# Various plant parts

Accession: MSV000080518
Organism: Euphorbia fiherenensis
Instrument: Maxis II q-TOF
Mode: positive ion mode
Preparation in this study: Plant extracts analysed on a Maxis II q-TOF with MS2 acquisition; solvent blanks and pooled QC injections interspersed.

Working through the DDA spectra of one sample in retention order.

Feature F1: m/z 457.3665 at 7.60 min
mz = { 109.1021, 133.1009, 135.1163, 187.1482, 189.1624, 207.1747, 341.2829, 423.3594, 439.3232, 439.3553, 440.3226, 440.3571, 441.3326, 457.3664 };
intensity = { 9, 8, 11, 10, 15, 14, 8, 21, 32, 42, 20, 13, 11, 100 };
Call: Ion formula C30H49O3+; adduct and structure open. May be an in-source fragment.
Assigned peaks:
- 109.1021: C8H13+
- 133.1009: C10H13+
- 187.1482: C14H19+
- 207.1747: C14H23O+
- 341.2829: C24H37O+
- 439.3553: C30H47O2+ (loss of H2O)
- 441.3326: C29H45O3+ (loss of CH4)
- 457.3664: precursor

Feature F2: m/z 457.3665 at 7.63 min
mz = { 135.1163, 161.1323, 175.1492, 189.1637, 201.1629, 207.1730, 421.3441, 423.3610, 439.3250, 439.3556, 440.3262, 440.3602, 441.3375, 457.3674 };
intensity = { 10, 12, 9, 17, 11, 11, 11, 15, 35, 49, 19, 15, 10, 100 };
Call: Ion formula C30H49O3+; adduct and structure open. May be an in-source fragment.
Assigned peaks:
- 175.1492: C13H19+
- 201.1629: C15H21+
- 207.1730: C14H23O+
- 421.3441: C30H45O+ (loss of 2 H2O)
- 439.3556: C30H47O2+ (loss of H2O)
- 441.3375: C29H45O3+ (loss of CH4)
- 457.3674: precursor

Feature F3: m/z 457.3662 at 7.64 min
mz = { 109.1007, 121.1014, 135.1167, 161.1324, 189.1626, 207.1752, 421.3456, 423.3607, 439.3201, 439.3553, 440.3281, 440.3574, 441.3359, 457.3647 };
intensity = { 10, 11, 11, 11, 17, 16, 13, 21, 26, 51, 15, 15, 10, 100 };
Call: Ion formula C30H49O3+; adduct and structure open. May be an in-source fragment.
Assigned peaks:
- 109.1007: C8H13+
- 207.1752: C14H23O+
- 421.3456: C30H45O+ (loss of 2 H2O)
- 439.3553: C30H47O2+ (loss of H2O)
- 441.3359: C29H45O3+ (loss of CH4)
- 457.3647: precursor

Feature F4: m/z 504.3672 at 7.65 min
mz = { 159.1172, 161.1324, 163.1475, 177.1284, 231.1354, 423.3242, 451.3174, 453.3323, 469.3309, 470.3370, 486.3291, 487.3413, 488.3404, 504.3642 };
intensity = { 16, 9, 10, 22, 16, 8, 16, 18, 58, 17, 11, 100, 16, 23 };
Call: Likely formula C30H46O5 ([M+NH4]+, ion C30H50NO5+).
Assigned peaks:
- 159.1172: C12H15+
- 177.1284: C12H17O+
- 231.1354: C15H19O2+
- 423.3242: C29H43O2+ (loss of CH7NO3)
- 451.3174: C30H43O3+ (loss of 2 H2O + NH3)
- 469.3309: C30H45O4+ (loss of H2O + NH3)
- 487.3413: C30H47O5+ (loss of NH3)
- 488.3404: C29H46NO5+ (loss of CH4)
- 504.3642: precursor

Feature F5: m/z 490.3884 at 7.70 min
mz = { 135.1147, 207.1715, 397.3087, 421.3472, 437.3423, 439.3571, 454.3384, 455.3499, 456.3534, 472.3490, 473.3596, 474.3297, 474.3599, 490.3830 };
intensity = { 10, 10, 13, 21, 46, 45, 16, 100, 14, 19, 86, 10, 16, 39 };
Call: Likely formula C30H48O4 ([M+NH4]+, ion C30H52NO4+).
Assigned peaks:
- 207.1715: C14H23O+
- 397.3087: C27H41O2+ (loss of C3H11NO2)
- 437.3423: C30H45O2+ (loss of 2 H2O + NH3)
- 455.3499: C30H47O3+ (loss of H2O + NH3)
- 473.3596: C30H49O4+ (loss of NH3)
- 474.3599: C29H48NO4+ (loss of CH4)
- 490.3830: precursor

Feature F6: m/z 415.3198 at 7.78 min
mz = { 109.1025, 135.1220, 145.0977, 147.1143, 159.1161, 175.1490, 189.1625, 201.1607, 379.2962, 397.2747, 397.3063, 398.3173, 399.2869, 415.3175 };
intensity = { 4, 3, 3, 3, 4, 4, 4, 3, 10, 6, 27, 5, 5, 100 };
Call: Ion formula C27H43O3+; adduct and structure open.
Assigned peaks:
- 109.1025: C8H13+
- 159.1161: C12H15+
- 175.1490: C13H19+
- 379.2962: C27H39O+ (loss of 2 H2O)
- 397.3063: C27H41O2+ (loss of H2O)
- 399.2869: C26H39O3+ (loss of CH4)
- 415.3175: precursor

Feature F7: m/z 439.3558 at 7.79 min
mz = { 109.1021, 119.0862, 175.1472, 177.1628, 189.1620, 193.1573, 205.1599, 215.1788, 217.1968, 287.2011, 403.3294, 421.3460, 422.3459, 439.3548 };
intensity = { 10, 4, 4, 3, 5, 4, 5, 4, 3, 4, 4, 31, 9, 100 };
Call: Ion formula C30H47O2+; adduct and structure open.
Assigned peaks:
- 109.1021: C8H13+
- 119.0862: C9H11+
- 175.1472: C13H19+
- 193.1573: C13H21O+
- 205.1599: C14H21O+
- 215.1788: C16H23+
- 217.1968: C16H25+
- 287.2011: C19H27O2+
- 421.3460: C30H45O+ (loss of H2O)
- 439.3548: precursor

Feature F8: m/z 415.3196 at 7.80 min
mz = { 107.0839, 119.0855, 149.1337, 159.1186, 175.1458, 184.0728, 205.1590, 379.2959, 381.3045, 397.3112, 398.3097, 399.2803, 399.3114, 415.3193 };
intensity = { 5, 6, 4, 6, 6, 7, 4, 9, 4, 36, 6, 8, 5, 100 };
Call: Ion formula C27H43O3+; adduct and structure open.
Assigned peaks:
- 107.0839: C8H11+
- 119.0855: C9H11+
- 175.1458: C13H19+
- 205.1590: C14H21O+
- 379.2959: C27H39O+ (loss of 2 H2O)
- 397.3112: C27H41O2+ (loss of H2O)
- 415.3193: precursor

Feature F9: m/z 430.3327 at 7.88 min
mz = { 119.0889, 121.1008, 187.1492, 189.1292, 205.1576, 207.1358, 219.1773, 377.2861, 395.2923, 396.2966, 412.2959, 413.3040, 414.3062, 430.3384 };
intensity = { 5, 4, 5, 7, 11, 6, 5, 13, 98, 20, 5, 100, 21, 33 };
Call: Likely formula C27H40O3 ([M+NH4]+, ion C27H44NO3+).
Assigned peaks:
- 187.1492: C14H19+
- 189.1292: C13H17O+
- 205.1576: C14H21O+
- 207.1358: C13H19O2+
- 377.2861: C27H37O+ (loss of 2 H2O + NH3)
- 395.2923: C27H39O2+ (loss of H2O + NH3)
- 413.3040: C27H41O3+ (loss of NH3)

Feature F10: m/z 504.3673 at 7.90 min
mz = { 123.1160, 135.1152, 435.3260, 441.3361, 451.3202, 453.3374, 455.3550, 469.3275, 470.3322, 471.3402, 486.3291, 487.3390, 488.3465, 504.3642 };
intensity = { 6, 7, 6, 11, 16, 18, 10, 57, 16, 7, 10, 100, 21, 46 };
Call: Likely formula C30H46O5 ([M+NH4]+, ion C30H50NO5+).
Assigned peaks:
- 441.3361: C29H45O3+ (loss of CH5NO2)
- 451.3202: C30H43O3+ (loss of 2 H2O + NH3)
- 469.3275: C30H45O4+ (loss of H2O + NH3)
- 487.3390: C30H47O5+ (loss of NH3)
- 504.3642: precursor

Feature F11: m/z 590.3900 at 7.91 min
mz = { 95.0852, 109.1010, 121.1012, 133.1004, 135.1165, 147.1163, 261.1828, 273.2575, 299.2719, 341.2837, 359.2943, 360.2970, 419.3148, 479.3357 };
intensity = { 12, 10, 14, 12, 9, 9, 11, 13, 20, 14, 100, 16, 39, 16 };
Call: Unassigned.

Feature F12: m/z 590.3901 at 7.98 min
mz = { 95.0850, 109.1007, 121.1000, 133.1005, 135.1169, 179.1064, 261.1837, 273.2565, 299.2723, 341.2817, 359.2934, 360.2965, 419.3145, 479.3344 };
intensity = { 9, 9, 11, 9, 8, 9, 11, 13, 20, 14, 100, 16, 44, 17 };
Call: Unknown.

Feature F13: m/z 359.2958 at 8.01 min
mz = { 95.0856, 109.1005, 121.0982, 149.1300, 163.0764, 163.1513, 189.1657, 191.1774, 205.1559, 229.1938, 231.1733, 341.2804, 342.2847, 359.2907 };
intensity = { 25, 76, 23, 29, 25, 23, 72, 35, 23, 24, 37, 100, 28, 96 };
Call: Ion formula C24H39O2+; adduct and structure open.
Assigned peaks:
- 95.0856: C7H11+
- 109.1005: C8H13+
- 163.0764: C10H11O2+
- 205.1559: C14H21O+
- 229.1938: C17H25+
- 231.1733: C16H23O+
- 341.2804: C24H37O+ (loss of H2O)
- 359.2907: precursor

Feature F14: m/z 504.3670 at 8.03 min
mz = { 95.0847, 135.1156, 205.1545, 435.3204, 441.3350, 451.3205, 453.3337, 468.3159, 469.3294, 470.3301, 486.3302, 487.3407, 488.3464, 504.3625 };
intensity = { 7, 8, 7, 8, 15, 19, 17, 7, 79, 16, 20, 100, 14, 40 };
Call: Likely formula C30H46O5 ([M+NH4]+, ion C30H50NO5+).
Assigned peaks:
- 95.0847: C7H11+
- 441.3350: C29H45O3+ (loss of CH5NO2)
- 451.3205: C30H43O3+ (loss of 2 H2O + NH3)
- 469.3294: C30H45O4+ (loss of H2O + NH3)
- 487.3407: C30H47O5+ (loss of NH3)
- 504.3625: precursor

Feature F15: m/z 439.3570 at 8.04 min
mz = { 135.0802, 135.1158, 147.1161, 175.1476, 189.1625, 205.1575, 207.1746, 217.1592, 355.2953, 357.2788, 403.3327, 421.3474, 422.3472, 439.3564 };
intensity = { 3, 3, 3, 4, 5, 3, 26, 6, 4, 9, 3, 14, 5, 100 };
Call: Ion formula C30H47O2+; adduct and structure open.
Assigned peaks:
- 135.0802: C9H11O+
- 147.1161: C11H15+
- 175.1476: C13H19+
- 205.1575: C14H21O+
- 207.1746: C14H23O+
- 217.1592: C15H21O+
- 355.2953: C25H39O+ (loss of C5H8O)
- 357.2788: C24H37O2+ (loss of C6H10)
- 403.3327: C30H43+ (loss of 2 H2O)
- 421.3474: C30H45O+ (loss of H2O)
- 439.3564: precursor

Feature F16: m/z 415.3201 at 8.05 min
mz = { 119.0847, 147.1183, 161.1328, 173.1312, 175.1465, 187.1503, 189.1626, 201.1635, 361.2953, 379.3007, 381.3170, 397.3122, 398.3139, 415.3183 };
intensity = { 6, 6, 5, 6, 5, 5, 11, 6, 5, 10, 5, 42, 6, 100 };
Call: Ion formula C27H43O3+; adduct and structure open.
Assigned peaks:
- 119.0847: C9H11+
- 147.1183: C11H15+
- 173.1312: C13H17+
- 175.1465: C13H19+
- 201.1635: C15H21+
- 379.3007: C27H39O+ (loss of 2 H2O)
- 397.3122: C27H41O2+ (loss of H2O)
- 415.3183: precursor

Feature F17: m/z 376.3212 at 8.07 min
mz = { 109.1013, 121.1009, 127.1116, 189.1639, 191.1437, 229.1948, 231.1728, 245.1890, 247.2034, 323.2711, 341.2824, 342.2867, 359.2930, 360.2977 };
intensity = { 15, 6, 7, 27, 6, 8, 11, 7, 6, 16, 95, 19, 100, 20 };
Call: Likely formula C24H38O2 ([M+NH4]+, ion C24H42NO2+).
Assigned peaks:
- 109.1013: C8H13+
- 127.1116: C8H15O+
- 191.1437: C13H19O+
- 229.1948: C17H25+
- 231.1728: C16H23O+
- 245.1890: C17H25O+
- 247.2034: C17H27O+
- 323.2711: C24H35+ (loss of 2 H2O + NH3)
- 341.2824: C24H37O+ (loss of H2O + NH3)
- 359.2930: C24H39O2+ (loss of NH3)

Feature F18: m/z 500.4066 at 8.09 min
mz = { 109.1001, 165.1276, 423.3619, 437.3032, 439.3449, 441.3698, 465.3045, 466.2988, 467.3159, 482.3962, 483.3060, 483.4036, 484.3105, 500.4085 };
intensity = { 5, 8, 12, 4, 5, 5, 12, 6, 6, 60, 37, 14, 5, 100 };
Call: Unassigned.

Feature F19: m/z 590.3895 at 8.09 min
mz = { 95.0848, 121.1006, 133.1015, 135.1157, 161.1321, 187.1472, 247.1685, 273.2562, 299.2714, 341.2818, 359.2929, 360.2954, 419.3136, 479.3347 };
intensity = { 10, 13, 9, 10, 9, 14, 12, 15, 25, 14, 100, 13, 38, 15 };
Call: Unassigned.

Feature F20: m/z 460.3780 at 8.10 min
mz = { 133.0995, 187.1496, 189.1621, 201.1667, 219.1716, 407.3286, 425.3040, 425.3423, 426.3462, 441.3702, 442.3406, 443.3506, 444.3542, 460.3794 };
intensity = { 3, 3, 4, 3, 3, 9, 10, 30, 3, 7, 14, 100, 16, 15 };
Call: Ion formula C29H50NO3+; adduct and structure open.
Assigned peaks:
- 407.3286: C29H43O+ (loss of 2 H2O + NH3)
- 425.3423: C29H45O2+ (loss of H2O + NH3)
- 443.3506: C29H47O3+ (loss of NH3)
- 460.3794: precursor
